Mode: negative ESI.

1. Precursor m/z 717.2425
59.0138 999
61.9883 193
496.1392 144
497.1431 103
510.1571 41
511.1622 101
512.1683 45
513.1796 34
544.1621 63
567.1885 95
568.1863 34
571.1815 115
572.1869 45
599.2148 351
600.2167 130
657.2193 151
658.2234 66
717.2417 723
No confident match or formula. CE 27.5.

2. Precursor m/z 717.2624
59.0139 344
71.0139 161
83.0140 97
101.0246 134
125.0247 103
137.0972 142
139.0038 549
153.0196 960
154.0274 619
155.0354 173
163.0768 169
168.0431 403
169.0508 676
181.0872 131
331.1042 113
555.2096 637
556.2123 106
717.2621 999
The ion is best explained as C32H45O18-. CE 27.5.

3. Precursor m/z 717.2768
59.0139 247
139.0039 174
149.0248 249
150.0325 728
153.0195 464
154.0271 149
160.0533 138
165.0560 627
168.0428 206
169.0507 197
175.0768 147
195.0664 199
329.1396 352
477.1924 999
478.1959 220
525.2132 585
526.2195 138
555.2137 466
Fragments: 525.2132 C29H33O9-, 477.1924 C28H29O7-, 165.0560 C9H9O3-, 153.0195 C7H5O4-. Ion C36H45O15-, likely [M-H]- of C36H46O15; structure open. Confidence 0.94. CE 27.5.

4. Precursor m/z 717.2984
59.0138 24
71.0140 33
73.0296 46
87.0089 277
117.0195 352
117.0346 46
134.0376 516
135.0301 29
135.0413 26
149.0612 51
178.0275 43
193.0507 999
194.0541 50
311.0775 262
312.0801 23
Formula C33H50O17 ([M-H]-), rings plus double bonds: 9. No structure assigned. CE 27.5.

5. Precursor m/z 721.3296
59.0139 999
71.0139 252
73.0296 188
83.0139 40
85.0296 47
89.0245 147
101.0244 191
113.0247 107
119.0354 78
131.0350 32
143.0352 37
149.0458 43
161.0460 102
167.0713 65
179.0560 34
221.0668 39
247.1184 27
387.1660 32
Ion formula probably C33H53O17-. Confidence 0.85. CE 27.5.

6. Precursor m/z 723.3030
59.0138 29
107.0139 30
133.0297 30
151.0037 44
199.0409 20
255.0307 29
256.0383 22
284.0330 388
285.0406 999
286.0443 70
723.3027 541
No confident match or formula. CE 27.5.

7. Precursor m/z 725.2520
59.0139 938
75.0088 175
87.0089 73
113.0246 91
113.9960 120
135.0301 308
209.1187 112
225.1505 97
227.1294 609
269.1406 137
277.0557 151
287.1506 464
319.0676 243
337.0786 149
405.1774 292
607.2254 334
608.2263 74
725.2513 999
Ion formula probably C30H45O20-. Confidence 0.78. CE 27.5.

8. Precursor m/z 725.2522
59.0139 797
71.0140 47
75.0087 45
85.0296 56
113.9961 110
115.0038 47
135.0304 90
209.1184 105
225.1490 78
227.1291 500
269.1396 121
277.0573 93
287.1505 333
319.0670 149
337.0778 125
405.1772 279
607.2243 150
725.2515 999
Fragment formulas: 405.1772 C18H29O10-, 287.1505 C14H23O6-, 227.1291 C12H19O4-, 59.0139 C2H3O2-. Ion formula probably C30H45O20-. Confidence 0.78. CE 27.5.

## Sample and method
Study organism: Platycodon grandiflorus
MS platform: Q Exactive
Dataset: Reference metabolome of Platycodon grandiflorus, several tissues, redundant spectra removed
